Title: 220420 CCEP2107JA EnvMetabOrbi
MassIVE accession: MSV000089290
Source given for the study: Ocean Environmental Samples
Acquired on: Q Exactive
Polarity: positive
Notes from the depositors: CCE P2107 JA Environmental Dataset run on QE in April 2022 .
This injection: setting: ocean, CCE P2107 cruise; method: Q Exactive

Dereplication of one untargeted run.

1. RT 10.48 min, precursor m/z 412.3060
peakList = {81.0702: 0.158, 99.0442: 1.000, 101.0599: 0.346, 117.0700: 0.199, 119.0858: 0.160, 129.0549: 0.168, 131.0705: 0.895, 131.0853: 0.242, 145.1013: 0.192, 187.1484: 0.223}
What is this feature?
Composition C23H42NO5+; not identified further.

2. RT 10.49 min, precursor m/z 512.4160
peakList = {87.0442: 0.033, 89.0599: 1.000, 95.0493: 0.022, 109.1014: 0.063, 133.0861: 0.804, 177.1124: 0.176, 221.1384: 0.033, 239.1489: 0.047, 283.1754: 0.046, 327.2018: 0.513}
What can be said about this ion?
Fragments: 327.2018 C14H31O8+, 177.1124 C8H17O4+, 89.0599 C4H9O2+. C26H58NO8+; most likely C26H54O8 as [M+NH4]+. No structure assigned. Class: Organooxygen compounds.
Candidates for C26H54O8 [M+NH4]+, with the chance of each: Dodecylheptaglycol, CCCCCCCCCCCCOCCOCCOCCOCCOCCOCCOCCO: 30%; CCCCCCCCCCC(C)OCCOCCOCCOCCOCCOCCOCCO (in silico): 5%; something else: 65%

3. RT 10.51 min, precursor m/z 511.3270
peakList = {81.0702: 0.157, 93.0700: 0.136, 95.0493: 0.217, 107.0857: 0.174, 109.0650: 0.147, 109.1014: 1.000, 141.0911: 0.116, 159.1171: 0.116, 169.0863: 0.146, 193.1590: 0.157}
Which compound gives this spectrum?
Assigned ions: 193.1590 C13H21O+, 109.1014 C8H13+, 107.0857 C8H11+, 95.0493 C6H7O+. C28H47O8+; most likely C28H46O8 as [M+H]+. No structure assigned.

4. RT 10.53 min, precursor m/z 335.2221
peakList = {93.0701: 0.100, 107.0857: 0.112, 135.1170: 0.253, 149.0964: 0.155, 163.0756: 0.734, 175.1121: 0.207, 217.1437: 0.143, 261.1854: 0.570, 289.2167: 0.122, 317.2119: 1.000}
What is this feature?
Fragment formulas: 317.2119 C20H29O3+, 261.1854 C17H25O2+, 163.0756 C10H11O2+. Composition C20H31O4+; not identified further.

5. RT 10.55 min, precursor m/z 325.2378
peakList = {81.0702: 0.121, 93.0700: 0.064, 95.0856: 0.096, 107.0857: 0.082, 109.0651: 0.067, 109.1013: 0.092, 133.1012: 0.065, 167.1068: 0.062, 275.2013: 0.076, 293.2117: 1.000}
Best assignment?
Fragment formulas: 293.2117 C18H29O3+, 81.0702 C6H9+. C19H33O4+; most likely C19H32O4 as [M+H]+. No structure assigned.

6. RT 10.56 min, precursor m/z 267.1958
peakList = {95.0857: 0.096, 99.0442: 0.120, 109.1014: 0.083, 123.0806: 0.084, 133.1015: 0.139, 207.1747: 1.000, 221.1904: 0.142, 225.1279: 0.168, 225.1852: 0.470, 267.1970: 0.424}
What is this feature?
Peaks explained: 225.1852 C14H25O2+, 207.1747 C14H23O+. Composition C16H27O3+; not identified further.

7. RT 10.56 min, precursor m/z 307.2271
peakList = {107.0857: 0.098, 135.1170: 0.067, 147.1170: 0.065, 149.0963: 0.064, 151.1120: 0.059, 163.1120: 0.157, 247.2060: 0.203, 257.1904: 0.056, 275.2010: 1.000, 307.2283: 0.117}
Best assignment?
Fragments: 275.2010 C18H27O2+, 247.2060 C17H27O+, 163.1120 C11H15O+, 147.1170 C11H15+, 135.1170 C10H15+, 107.0857 C8H11+. C19H31O3+; most likely C19H30O3 as [M+H]+. No structure assigned.

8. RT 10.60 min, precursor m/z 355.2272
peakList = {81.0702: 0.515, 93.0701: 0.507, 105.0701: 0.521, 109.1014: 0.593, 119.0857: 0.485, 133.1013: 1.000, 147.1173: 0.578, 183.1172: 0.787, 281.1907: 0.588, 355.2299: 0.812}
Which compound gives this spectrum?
No annotation.

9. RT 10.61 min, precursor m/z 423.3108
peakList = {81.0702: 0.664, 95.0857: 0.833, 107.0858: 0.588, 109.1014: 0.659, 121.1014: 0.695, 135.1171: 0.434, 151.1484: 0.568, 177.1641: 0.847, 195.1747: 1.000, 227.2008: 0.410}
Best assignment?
Fragment formulas: 195.1747 C13H23O+, 177.1641 C13H21+, 121.1014 C9H13+, 95.0857 C7H11+. Composition C25H43O5+; not identified further.

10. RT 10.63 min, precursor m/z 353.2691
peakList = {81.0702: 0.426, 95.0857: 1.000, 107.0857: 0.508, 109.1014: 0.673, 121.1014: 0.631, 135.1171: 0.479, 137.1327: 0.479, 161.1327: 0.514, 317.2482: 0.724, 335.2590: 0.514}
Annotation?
Fragments: 317.2482 C21H33O2+, 121.1014 C9H13+, 109.1014 C8H13+, 95.0857 C7H11+. C21H37O4+; most likely C21H36O4 as [M+H]+. No structure assigned.

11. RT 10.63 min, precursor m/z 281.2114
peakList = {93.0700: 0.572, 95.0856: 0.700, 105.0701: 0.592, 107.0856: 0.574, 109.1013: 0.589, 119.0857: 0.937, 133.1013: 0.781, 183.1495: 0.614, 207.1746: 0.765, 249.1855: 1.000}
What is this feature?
Fragment formulas: 249.1855 C16H25O2+, 207.1746 C14H23O+, 119.0857 C9H11+. Composition C17H29O3+; not identified further.

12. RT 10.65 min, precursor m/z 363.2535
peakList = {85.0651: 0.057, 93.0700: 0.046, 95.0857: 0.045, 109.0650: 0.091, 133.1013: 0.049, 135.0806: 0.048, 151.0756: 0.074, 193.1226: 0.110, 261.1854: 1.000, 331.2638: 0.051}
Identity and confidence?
Fragments: 261.1854 C17H25O2+, 193.1226 C12H17O2+. Composition C22H35O4+; not identified further.
